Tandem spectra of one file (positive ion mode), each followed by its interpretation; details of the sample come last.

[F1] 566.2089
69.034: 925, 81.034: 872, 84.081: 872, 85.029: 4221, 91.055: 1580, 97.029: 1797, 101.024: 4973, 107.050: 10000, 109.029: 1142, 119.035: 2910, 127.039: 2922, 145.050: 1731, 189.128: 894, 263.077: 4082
Composition C23H36NO15+; not identified further. Class: Saccharolipids. RT = 6.2 min.
Peak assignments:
69.034: C4H5O+
81.034: C5H5O+
85.029: C4H5O2+
91.055: C7H7+
97.029: C5H5O2+
101.024: C4H5O3+
107.050: C7H7O+
109.029: C6H5O2+
119.035: C4H7O4+
127.039: C6H7O3+
145.050: C6H9O4+
189.128: C13H17O+
263.077: C10H15O8+

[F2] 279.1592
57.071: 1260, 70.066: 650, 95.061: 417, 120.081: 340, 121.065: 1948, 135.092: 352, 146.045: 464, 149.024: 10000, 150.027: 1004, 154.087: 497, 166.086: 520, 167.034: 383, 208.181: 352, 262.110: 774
C16H23O4+; most likely C16H22O4 as [M+H]+. No structure assigned. Class: Benzene and substituted derivatives. RT = 6.2 min.
Peak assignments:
57.071: C4H9+
121.065: C8H9O+
149.024: C8H5O3+
Ranked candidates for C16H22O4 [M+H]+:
Diisobutyl phthalate, CC(C)COC(=O)c1ccccc1C(=O)OCC(C)C (9%)
Dibutyl phthalate, CCCCOC(=O)c1ccccc1C(=O)OCCCC (5%)
Octyl hydrogen phthalate, CCCCCCCCOC(=O)c1ccccc1C(=O)O (5%)
2-Methyl butyl propyl phthalate, CCCOC(=O)c1ccccc1C(=O)OCC(C)CC (3%)
something else (78%)

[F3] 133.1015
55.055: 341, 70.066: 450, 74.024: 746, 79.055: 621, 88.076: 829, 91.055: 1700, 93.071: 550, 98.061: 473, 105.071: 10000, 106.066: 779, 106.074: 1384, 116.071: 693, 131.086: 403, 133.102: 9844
Composition C10H13+; not identified further. Class: Benzene and substituted derivatives. RT = 6.4 min.
Peak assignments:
79.055: C6H7+ loss of C4H6
91.055: C7H7+ loss of C3H6
93.071: C7H9+ loss of C3H4
105.071: C8H9+ loss of C2H4
133.102: C10H13+ (precursor)

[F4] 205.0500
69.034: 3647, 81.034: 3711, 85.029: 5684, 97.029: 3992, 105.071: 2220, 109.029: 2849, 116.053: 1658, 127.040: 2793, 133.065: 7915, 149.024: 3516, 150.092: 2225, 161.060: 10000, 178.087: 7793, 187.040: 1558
Composition C11H9O4+; not identified further. RT = 6.5 min.
Peak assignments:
69.034: C4H5O+
81.034: C5H5O+
85.029: C4H5O2+
97.029: C5H5O2+
105.071: C8H9+ loss of C3O4
109.029: C6H5O2+ loss of C5H4O2
133.065: C9H9O+ loss of C2O3
149.024: C8H5O3+ loss of C3H4O
161.060: C10H9O2+ loss of CO2
187.040: C11H7O3+ loss of H2O

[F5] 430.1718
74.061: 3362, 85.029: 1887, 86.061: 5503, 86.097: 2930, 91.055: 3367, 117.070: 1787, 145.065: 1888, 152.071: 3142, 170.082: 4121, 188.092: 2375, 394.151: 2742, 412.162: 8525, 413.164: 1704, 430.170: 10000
Unassigned. RT = 6.5 min

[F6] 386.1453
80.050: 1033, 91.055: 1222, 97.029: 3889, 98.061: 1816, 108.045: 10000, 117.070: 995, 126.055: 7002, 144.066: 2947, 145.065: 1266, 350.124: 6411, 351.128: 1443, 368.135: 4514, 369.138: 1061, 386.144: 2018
C17H24NO9+; most likely C17H23NO9 as [M+H]+. No structure assigned. RT = 6.5 min.
Peak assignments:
80.050: C5H6N+
91.055: C7H7+
97.029: C5H5O2+
98.061: C5H8NO+
108.045: C6H6NO+
117.070: C9H9+
126.055: C6H8NO2+
144.066: C6H10NO3+
145.065: C10H9O+
350.124: C17H20NO7+ loss of 2 H2O
368.135: C17H22NO8+ loss of H2O
386.144: C17H24NO9+ (precursor)

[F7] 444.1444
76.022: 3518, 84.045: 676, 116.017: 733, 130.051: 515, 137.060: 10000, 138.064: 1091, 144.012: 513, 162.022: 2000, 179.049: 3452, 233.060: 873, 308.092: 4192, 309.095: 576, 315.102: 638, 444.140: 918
[M+H]+ of C18H25N3O8S; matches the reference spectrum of COc1cc(CNC(CCC(=O)NC(CS)C(=O)NCC(=O)O)C(=O)O)ccc1O. RT = 6.5 min.
Peak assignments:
76.022: C2H6NS+
84.045: C4H6NO+
116.017: C4H6NOS+
130.051: C5H8NO3+
137.060: C8H9O2+
144.012: C5H6NO2S+
162.022: C5H8NO3S+
179.049: C5H11N2O3S+
308.092: C10H18N3O6S+

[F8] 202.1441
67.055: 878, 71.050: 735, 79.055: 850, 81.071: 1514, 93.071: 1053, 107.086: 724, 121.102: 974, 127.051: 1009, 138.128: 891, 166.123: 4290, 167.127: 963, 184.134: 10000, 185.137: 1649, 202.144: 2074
C10H20NO3+; most likely C10H19NO3 as [M+H]+. No structure assigned. RT = 6.6 min.
Peak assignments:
67.055: C5H7+
71.050: C4H7O+
79.055: C6H7+
81.071: C6H9+
93.071: C7H9+
107.086: C8H11+ loss of C2H9NO3
121.102: C9H13+ loss of CH7NO3
138.128: C9H16N+ loss of CH2O2 + H2O
166.123: C10H16NO+ loss of 2 H2O
184.134: C10H18NO2+ loss of H2O
202.144: C10H20NO3+ (precursor)
Ranked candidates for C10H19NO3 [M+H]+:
10-amino-9-oxodecanoic acid, NCC(=O)CCCCCCCC(=O)O (10%)
something else (90%)

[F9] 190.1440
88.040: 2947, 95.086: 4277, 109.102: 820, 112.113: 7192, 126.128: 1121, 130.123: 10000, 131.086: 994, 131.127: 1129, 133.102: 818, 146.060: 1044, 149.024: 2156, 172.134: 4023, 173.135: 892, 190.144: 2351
C9H20NO3+; most likely C9H19NO3 as [M+H]+. No structure assigned. Class: Carboxylic acids and derivatives. RT = 6.6 min.
Peak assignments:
88.040: C3H6NO2+
95.086: C7H11+ loss of C2H9NO3
109.102: C8H13+ loss of CH7NO3
112.113: C7H14N+ loss of C2H6O3
126.128: C8H16N+ loss of CH2O2 + H2O
130.123: C7H16NO+ loss of C2H4O2
172.134: C9H18NO2+ loss of H2O
190.144: C9H20NO3+ (precursor)
Ranked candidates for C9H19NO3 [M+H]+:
CCCCCC(O)C(N)CC(=O)O (in silico) (13%)
something else (87%)

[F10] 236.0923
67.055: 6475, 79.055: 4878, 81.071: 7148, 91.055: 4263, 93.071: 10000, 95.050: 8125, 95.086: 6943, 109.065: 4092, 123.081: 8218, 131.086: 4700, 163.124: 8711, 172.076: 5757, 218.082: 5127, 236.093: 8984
Composition C12H14NO4+; not identified further. RT = 6.7 min.
Peak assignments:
67.055: C5H7+
79.055: C6H7+
81.071: C6H9+
91.055: C7H7+
93.071: C7H9+
95.050: C6H7O+
95.086: C7H11+
109.065: C7H9O+
123.081: C8H11O+
131.086: C10H11+
172.076: C11H10NO+ loss of CH2O2 + H2O
218.082: C12H12NO3+ loss of H2O
236.093: C12H14NO4+ (precursor)

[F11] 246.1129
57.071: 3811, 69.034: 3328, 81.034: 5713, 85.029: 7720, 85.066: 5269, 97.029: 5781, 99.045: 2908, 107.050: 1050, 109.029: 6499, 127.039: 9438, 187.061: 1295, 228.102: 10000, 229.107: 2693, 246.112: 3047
Composition C14H16NO3+; not identified further. RT = 6.7 min.
Peak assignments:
57.071: C4H9+
69.034: C4H5O+
81.034: C5H5O+
85.029: C4H5O2+
85.066: C5H9O+
97.029: C5H5O2+
99.045: C5H7O2+
107.050: C7H7O+
109.029: C6H5O2+
127.039: C6H7O3+
228.102: C14H14NO2+ loss of H2O
246.112: C14H16NO3+ (precursor)

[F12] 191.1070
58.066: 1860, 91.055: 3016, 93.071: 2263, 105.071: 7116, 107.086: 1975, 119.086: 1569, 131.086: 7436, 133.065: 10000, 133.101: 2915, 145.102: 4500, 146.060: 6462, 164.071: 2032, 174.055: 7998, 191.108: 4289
Composition C12H15O2+; not identified further. RT = 6.7 min.
Peak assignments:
91.055: C7H7+
93.071: C7H9+ loss of C5H6O2
105.071: C8H9+ loss of C4H6O2
107.086: C8H11+ loss of C4H4O2
119.086: C9H11+ loss of C3H4O2
131.086: C10H11+ loss of C2H4O2
133.065: C9H9O+ loss of C3H6O
133.101: C10H13+ loss of C2H2O2
145.102: C11H13+ loss of CH2O2
191.108: C12H15O2+ (precursor)

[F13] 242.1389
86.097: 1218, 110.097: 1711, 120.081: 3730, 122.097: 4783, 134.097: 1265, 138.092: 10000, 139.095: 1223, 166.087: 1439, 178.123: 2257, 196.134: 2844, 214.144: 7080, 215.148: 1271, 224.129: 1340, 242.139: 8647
C12H20NO4+; most likely C12H19NO4 as [M+H]+. No structure assigned. RT = 6.8 min.
Peak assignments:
86.097: C5H12N+
110.097: C7H12N+
120.081: C8H10N+
122.097: C8H12N+
134.097: C9H12N+
138.092: C8H12NO+
166.087: C9H12NO2+ loss of C3H8O2
178.123: C11H16NO+ loss of CH2O2 + H2O
196.134: C11H18NO2+ loss of CH2O2
214.144: C11H20NO3+ loss of CO
224.129: C12H18NO3+ loss of H2O
242.139: C12H20NO4+ (precursor)

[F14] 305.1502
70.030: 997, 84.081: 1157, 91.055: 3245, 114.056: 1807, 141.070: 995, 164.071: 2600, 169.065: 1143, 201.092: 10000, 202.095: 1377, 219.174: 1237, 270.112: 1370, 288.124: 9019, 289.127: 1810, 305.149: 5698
Composition C16H21N2O4+; not identified further. RT = 7.2 min.
Peak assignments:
70.030: C3H4NO+
84.081: C5H10N+
91.055: C7H7+
114.056: C5H8NO2+
141.070: C11H9+
164.071: C9H10NO2+
169.065: C12H9O+
201.092: C13H13O2+
288.124: C16H18NO4+ loss of NH3
305.149: C16H21N2O4+ (precursor)

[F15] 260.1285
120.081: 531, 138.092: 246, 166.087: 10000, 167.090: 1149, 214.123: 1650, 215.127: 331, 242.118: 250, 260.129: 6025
C15H18NO3+; most likely C15H17NO3 as [M+H]+. No structure assigned. RT = 7.2 min.
Peak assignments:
120.081: C8H10N+
166.087: C9H12NO2+ loss of C6H6O
214.123: C14H16NO+ loss of CH2O2
260.129: C15H18NO3+ (precursor)

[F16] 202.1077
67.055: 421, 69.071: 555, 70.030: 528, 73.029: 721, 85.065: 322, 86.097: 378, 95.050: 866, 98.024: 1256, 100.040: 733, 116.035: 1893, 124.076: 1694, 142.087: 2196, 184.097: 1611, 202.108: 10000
Composition C9H16NO4+; not identified further. Class: Organooxygen compounds. Possibly formed in the source. RT = 7.2 min.
Peak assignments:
67.055: C5H7+
69.071: C5H9+
70.030: C3H4NO+
73.029: C3H5O2+
85.065: C5H9O+
86.097: C5H12N+
95.050: C6H7O+
98.024: C4H4NO2+
100.040: C4H6NO2+
116.035: C4H6NO3+ loss of C5H10O
124.076: C7H10NO+ loss of C2H6O3
142.087: C7H12NO2+ loss of C2H4O2
184.097: C9H14NO3+ loss of H2O
202.108: C9H16NO4+ (precursor)

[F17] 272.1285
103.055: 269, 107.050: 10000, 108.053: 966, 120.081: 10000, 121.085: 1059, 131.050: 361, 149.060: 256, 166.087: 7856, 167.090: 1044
Level 2: C16H17NO3 | [M+H]+ | O=C(O)C(Cc1ccccc1)NCc1ccccc1O. RT = 7.3 min.
Peak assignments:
103.055: C8H7+
107.050: C7H7O+
120.081: C8H10N+ phenylalanine immonium
131.050: C9H7O+
149.060: C9H9O2+
166.087: C9H12NO2+

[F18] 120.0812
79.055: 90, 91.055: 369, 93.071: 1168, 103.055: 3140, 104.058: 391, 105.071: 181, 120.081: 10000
Composition C8H10N+; not identified further. RT = 7.3 min.
Peak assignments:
91.055: C7H7+ loss of CH3N
93.071: C7H9+ loss of HCN
103.055: C8H7+ loss of NH3
120.081: C8H10N+ (precursor)

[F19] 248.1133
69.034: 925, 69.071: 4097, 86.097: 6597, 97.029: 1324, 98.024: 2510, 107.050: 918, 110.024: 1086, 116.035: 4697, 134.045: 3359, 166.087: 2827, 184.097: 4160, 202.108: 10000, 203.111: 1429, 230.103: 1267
C10H18NO6+; most likely C10H17NO6 as [M+H]+. No structure assigned. Class: Carboxylic acids and derivatives. RT = 7.3 min.
Peak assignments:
69.034: C4H5O+
69.071: C5H9+
86.097: C5H12N+
97.029: C5H5O2+
98.024: C4H4NO2+
107.050: C7H7O+
110.024: C5H4NO2+
116.035: C4H6NO3+
134.045: C4H8NO4+
166.087: C9H12NO2+ loss of CH6O4
184.097: C9H14NO3+ loss of CH2O2 + H2O
202.108: C9H16NO4+ loss of CH2O2
230.103: C10H16NO5+ loss of H2O
Ranked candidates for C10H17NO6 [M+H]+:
CCC(C)C(NC(=O)C(O)CC(=O)O)C(=O)O (in silico) (16%)
CCC(C)C(NC(=O)CC(O)C(=O)O)C(=O)O (5%)
something else (79%)

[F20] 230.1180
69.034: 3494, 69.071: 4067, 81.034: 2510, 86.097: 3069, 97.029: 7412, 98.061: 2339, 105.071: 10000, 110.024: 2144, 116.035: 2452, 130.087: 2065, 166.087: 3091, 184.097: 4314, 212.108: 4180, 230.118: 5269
Composition C14H16NO2+; not identified further. RT = 7.3 min.
Peak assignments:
69.034: C4H5O+
69.071: C5H9+
81.034: C5H5O+
97.029: C5H5O2+
98.061: C5H8NO+
105.071: C8H9+
110.024: C5H4NO2+
130.087: C6H12NO2+
166.087: C9H12NO2+ loss of C5H4
212.108: C14H14NO+ loss of H2O
230.118: C14H16NO2+ (precursor)

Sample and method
Sample origin: Cyrtopodium glutiniferum
Instrument: Q Exactive Plus
Preparation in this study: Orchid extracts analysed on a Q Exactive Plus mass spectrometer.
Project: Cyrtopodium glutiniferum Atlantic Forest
